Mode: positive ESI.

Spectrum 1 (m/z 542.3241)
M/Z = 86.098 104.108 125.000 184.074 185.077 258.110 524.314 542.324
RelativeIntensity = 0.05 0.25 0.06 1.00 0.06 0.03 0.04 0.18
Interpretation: LPC 20:5, C28H48NO7P, [M+H]+; lysophosphatidylcholine by its class-specific fragments. Retention 367 s.
Peaks:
86.098 C5H12N+
104.108 C5H14NO+
125.000 C2H6O4P+
184.074 C5H15NO4P+
542.324 C28H49NO7P+ (precursor)

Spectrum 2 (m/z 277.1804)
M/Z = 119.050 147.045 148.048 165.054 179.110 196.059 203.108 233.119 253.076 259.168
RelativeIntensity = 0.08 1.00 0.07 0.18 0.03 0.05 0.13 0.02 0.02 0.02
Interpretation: Ion C17H25O3+, likely [M+H]+ of C17H24O3; structure open. Class: Cinnamic acids and derivatives. Retention 380 s.
Peaks:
119.050 C8H7O+
147.045 C9H7O2+
203.108 C13H15O2+ loss of C4H10O
Chance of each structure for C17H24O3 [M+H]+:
3,5-Di-tert-butyl-4-hydroxycinnamic acid, (E)-, CC(C)(C)c1cc(C=CC(=O)O)cc(C(C)(C)C)c1O (48%)
butyl 3-(4-butoxyphenyl)prop-2-enoate, CCCCOC(=O)C=Cc1ccc(OCCCC)cc1 (6%)
other (46%)

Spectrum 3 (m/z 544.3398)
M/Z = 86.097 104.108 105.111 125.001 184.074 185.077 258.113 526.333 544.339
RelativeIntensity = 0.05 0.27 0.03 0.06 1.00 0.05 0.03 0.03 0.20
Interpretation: LPC 20:4, C28H50NO7P, [M+H]+; lysophosphatidylcholine by its class-specific fragments. Retention 385 s.
Peaks:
86.097 C5H12N+
104.108 C5H14NO+
125.001 C2H6O4P+
184.074 C5H15NO4P+
544.339 C28H51NO7P+ (precursor)

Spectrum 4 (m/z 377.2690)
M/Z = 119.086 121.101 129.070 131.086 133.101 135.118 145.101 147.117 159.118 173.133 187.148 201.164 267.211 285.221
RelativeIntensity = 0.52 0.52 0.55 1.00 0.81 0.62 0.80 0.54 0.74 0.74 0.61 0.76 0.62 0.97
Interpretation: Ion C23H37O4+, likely [M+H]+ of C23H36O4; structure open. Retention 389 s.
Peaks:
119.086 C9H11+
121.101 C9H13+
129.070 C10H9+
131.086 C10H11+
135.118 C10H15+
145.101 C11H13+
147.117 C11H15+
159.118 C12H15+
173.133 C13H17+
187.148 C14H19+

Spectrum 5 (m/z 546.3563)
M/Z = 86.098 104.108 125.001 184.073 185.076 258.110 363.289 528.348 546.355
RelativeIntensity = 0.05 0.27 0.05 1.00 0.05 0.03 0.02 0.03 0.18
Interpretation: Fragments are those of a lysophosphatidylcholine. Mass fits LPC 20:3, C28H52NO7P, as [M+H]+. Retention 398 s.
Peaks:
86.098 C5H12N+
104.108 C5H14NO+
125.001 C2H6O4P+
184.073 C5H15NO4P+
546.355 C28H53NO7P+ (precursor)

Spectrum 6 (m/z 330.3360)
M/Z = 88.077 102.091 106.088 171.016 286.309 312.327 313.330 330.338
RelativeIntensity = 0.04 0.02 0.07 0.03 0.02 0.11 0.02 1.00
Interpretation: Ion formula C20H44NO2+; adduct and structure open. Class: Fatty Acyls. Retention 399 s.
Peaks:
312.327 C20H42NO+ loss of H2O
330.338 C20H44NO2+ (precursor)

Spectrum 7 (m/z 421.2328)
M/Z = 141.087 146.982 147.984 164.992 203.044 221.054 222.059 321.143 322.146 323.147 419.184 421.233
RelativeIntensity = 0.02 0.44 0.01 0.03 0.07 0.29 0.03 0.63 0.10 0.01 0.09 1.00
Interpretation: C18H39O7P, seen as [M+Na]+. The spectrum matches Tri(butoxyethyl)phosphate, CCCCOCCOP(=O)(OCCOCCCC)OCCOCCCC (MSI level 2). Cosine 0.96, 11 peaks. Retention 415 s.
Peaks:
146.982 C2H5NaO4P+
421.233 C18H39NaO7P+ (precursor)

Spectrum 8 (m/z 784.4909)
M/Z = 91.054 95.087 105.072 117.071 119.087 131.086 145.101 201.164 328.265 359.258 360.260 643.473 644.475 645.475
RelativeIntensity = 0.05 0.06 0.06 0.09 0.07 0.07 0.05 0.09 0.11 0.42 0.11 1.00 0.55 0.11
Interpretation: [M+H]+ of PE 40:10, C45H70NO8P (rule-based lipid annotation). Retention 548 s.
Peaks:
91.054 C7H7+
95.087 C7H11+
117.071 C9H9+
119.087 C9H11+
131.086 C10H11+
201.164 C15H21+
328.265 C22H34NO+

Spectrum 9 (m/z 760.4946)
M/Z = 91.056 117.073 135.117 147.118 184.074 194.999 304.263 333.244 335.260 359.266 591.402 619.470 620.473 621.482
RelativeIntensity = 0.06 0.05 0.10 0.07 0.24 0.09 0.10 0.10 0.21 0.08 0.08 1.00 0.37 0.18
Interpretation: Ion formula C43H71NO8P+; adduct and structure open. Class: Glycerophospholipids. Retention 556 s.
Peaks:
135.117 C10H15+
147.118 C11H15+
184.074 C5H15NO4P+
333.244 C21H33O3+
335.260 C21H35O3+

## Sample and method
Source given for the study: food metagenome
Acquired on: maXis
Preparation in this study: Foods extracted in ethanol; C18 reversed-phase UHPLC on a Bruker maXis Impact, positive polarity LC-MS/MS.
Study design: Untargeted LC-MS/MS metabolomics of simple and complex foods extracted in ethanol, part of a global food survey (plate 1). Samples were run at different dilutions alongside solvent blanks and standard mixes.
Material: food
Method: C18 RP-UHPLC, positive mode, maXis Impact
Extract: ethanol
Dose: 10x dilution
Dataset: FOOD Project - Plate 1
